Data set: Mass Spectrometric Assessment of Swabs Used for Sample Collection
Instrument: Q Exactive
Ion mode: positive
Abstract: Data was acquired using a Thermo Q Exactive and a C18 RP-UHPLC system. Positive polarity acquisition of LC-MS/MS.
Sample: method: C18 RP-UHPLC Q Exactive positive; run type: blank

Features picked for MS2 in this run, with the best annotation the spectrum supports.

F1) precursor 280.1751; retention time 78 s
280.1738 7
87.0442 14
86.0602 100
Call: Likely formula C12H25NO6 ([M+H]+, ion C12H26NO6+).
Peak formulas, by exact mass: 280.1738 C12H26NO6+ (precursor); 87.0442 C4H7O2+; 86.0602 C4H8NO+
Candidates for C12H25NO6 [M+H]+, with the chance of each: NCCCC(=O)OCCOCCOCCOCCO (0.36); CC(=O)NCCOCCOCCOCCOCCO (in silico) (0.08); 4-[2-[2-[2-(2-hydroxyethoxy)ethoxy]ethoxy]ethoxy]butanamide, NC(=O)CCCOCCOCCOCCOCCO (0.05); none of these (0.51)

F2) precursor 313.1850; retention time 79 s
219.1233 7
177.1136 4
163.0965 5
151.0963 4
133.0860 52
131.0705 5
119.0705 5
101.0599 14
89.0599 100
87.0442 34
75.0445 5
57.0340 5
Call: Likely formula C13H28O8 ([M+H]+, ion C13H29O8+).
Peak formulas, by exact mass: 219.1233 C10H19O5+ (C3H10O3 lost); 163.0965 C7H15O4+; 151.0963 C6H15O4+; 131.0705 C6H11O3+; 119.0705 C5H11O3+; 101.0599 C5H9O2+; 89.0599 C4H9O2+; 87.0442 C4H7O2+; 75.0445 C3H7O2+; 57.0340 C3H5O+
Candidates for C13H28O8 [M+H]+, with the chance of each: OCCOCCOCCOCC(O)COCCOCCO (in silico) (0.13); OCCOCCOCCOCC(CO)OCCOCCO (0.08); OCCOCCOCC(COCCO)OCCOCCO (0.04); pentaerythritol ethoxylate (3/4 EO/OH), OCCOCC(COCCO)(COCCO)COCCO (0.03); none of these (0.72)

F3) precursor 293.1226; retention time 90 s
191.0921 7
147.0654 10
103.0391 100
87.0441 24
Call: Likely formula C12H20O8 ([M+H]+, ion C12H21O8+).
Peak formulas, by exact mass: 191.0921 C8H15O5+; 147.0654 C6H11O4+; 103.0391 C4H7O3+; 87.0441 C4H7O2+
Candidates for C12H20O8 [M+H]+, with the chance of each: 1,4,7,10,13,16-hexaoxacyclooctadecane-2,11-dione, O=C1COCCOCCOC(=O)COCCOCCO1 (0.16); 1,4,7,10,13,16-hexaoxacyclooctadecane-2,6-dione, O=C1COCC(=O)OCCOCCOCCOCCO1 (0.14); 1,4,7,10,13,16-hexaoxacyclooctadecane-2,9-dione, O=C1COCCOCC(=O)OCCOCCOCCO1 (0.05); none of these (0.65)

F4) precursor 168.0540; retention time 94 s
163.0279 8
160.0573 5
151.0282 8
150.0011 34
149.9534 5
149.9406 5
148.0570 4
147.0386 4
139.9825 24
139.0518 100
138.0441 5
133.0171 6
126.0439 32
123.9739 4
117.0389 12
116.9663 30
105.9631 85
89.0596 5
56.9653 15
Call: Not annotated.

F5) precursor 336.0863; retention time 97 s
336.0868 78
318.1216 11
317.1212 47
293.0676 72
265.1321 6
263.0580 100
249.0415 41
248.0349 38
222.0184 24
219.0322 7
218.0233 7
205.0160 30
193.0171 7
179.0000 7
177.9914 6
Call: Unassigned.

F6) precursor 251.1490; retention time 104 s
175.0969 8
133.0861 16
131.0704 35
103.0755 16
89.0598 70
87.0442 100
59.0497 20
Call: Likely formula C11H22O6 ([M+H]+, ion C11H23O6+).
Peak formulas, by exact mass: 175.0969 C8H15O4+ (C3H8O2 lost); 131.0704 C6H11O3+; 103.0755 C5H11O2+; 89.0598 C4H9O2+; 87.0442 C4H7O2+; 59.0497 C3H7O+
Candidates for C11H22O6 [M+H]+, with the chance of each: methyl 3-[2-[2-(2-methoxyethoxy)ethoxy]ethoxy]propanoate, COCCOCCOCCOCCC(=O)OC (0.15); none of these (0.85)

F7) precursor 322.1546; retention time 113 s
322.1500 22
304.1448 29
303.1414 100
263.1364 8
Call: No confident match or formula.

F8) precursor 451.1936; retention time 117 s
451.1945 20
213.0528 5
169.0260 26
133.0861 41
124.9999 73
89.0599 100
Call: Ion formula C16H36O12P+; adduct and structure open.
Peak formulas, by exact mass: 451.1945 C16H36O12P+ (precursor); 213.0528 C6H14O6P+; 169.0260 C4H10O5P+; 124.9999 C2H6O4P+; 89.0599 C4H9O2+

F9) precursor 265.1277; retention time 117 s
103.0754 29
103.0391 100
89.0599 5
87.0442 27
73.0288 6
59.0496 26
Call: Ion formula C11H21O7+; adduct and structure open.
Peak formulas, by exact mass: 103.0754 C5H11O2+; 103.0391 C4H7O3+; 89.0599 C4H9O2+; 87.0442 C4H7O2+; 73.0288 C3H5O2+; 59.0496 C3H7O+

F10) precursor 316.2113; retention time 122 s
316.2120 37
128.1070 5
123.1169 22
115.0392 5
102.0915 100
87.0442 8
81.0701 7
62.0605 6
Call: Likely formula C16H29NO5 ([M+H]+, ion C16H30NO5+). Class: Fatty Acyls.
Peak formulas, by exact mass: 316.2120 C16H30NO5+ (precursor); 128.1070 C7H14NO+; 123.1169 C9H15+; 115.0392 C5H7O3+; 102.0915 C5H12NO+; 87.0442 C4H7O2+; 81.0701 C6H9+; 62.0605 C2H8NO+
Candidates for C16H29NO5 [M+H]+, with the chance of each: COC(=O)CCC(=O)OCCN1C(C)(C)CC(O)CC1(C)C (0.11); CC1(C)CC(OC(=O)CCCC(=O)O)CC(C)(C)N1CCO (in silico) (0.03); COC(=O)CCC(=O)OC1CC(C)(C)N(CCO)C(C)(C)C1 (in silico) (0.03); none of these (0.83)

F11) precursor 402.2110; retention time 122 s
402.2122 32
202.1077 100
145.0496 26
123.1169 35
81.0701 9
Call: Likely formula C19H31NO8 ([M+H]+, ion C19H32NO8+). Class: Carboxylic acids and derivatives.
Peak formulas, by exact mass: 402.2122 C19H32NO8+ (precursor); 202.1077 C9H16NO4+; 145.0496 C6H9O4+; 123.1169 C9H15+; 81.0701 C6H9+
Candidates for C19H31NO8 [M+H]+, with the chance of each: CC1(C)CC(OC(=O)CCC(=O)O)CC(C)(C)N1CCOC(=O)CCC(=O)O (in silico) (0.22); none of these (0.78)

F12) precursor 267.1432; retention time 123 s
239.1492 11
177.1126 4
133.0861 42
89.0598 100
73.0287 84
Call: Likely formula C11H22O7 ([M+H]+, ion C11H23O7+).
Peak formulas, by exact mass: 239.1492 C10H23O6+ (CO lost); 89.0598 C4H9O2+; 73.0287 C3H5O2+
Candidates for C11H22O7 [M+H]+, with the chance of each: O=COCCOCCOCCOCCOCCO (in silico) (0.22); none of these (0.78)

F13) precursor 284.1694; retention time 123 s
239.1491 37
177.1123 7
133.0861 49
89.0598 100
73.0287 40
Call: Likely formula C11H22O7 ([M+NH4]+, ion C11H26NO7+).
Peak formulas, by exact mass: 239.1491 C10H23O6+ (CH3NO lost); 89.0598 C4H9O2+; 73.0287 C3H5O2+
Candidates for C11H22O7 [M+NH4]+, with the chance of each: O=COCCOCCOCCOCCOCCO (in silico) (0.21); none of these (0.79)

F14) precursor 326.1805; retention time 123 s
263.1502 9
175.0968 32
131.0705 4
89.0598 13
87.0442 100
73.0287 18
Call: Likely formula C13H24O8 ([M+NH4]+, ion C13H28NO8+). Class: Carboxylic acids and derivatives.
Peak formulas, by exact mass: 263.1502 C12H23O6+ (CH5NO2 lost); 175.0968 C8H15O4+; 131.0705 C6H11O3+; 89.0598 C4H9O2+; 87.0442 C4H7O2+; 73.0287 C3H5O2+
Candidates for C13H24O8 [M+NH4]+, with the chance of each: O=CCOCCOCCOCCOCCOCCOC=O (in silico) (0.12); CC(=O)OCCOCCOCCOCCOCCOC=O (in silico) (0.09); none of these (0.79)

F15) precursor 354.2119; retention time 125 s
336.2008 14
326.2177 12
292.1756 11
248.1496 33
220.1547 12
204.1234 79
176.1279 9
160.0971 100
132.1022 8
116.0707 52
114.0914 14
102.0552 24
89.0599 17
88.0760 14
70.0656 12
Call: Ion formula C15H32NO8+; adduct and structure open.
Peak formulas, by exact mass: 336.2008 C15H30NO7+ (H2O lost); 326.2177 C14H32NO7+ (CO lost); 292.1756 C13H26NO6+ (C2H6O2 lost); 248.1496 C11H22NO5+; 220.1547 C10H22NO4+; 204.1234 C9H18NO4+; 176.1279 C8H18NO3+; 160.0971 C7H14NO3+; 132.1022 C6H14NO2+; 116.0707 C5H10NO2+; 114.0914 C6H12NO+; 102.0552 C4H8NO2+; 89.0599 C4H9O2+; 88.0760 C4H10NO+; 70.0656 C4H8N+

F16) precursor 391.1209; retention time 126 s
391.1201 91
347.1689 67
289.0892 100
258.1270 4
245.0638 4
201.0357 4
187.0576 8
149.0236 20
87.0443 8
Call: No confident match or formula.

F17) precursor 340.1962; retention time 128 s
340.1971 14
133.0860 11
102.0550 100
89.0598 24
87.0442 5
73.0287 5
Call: Likely formula C14H29NO8 ([M+H]+, ion C14H30NO8+).
Peak formulas, by exact mass: 340.1971 C14H30NO8+ (precursor); 102.0550 C4H8NO2+; 89.0598 C4H9O2+; 87.0442 C4H7O2+; 73.0287 C3H5O2+
Candidates for C14H29NO8 [M+H]+, with the chance of each: NC(=O)COCCOCCOCCOCCOCCOCCO (0.30); CNC(=O)OCCOCCOCCOCCOCCOCCO (0.18); NCC(=O)OCCOCCOCCOCCOCCOCCO (0.17); none of these (0.35)

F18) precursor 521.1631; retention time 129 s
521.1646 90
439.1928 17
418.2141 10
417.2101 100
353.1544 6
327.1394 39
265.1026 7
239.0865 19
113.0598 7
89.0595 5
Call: No annotation.
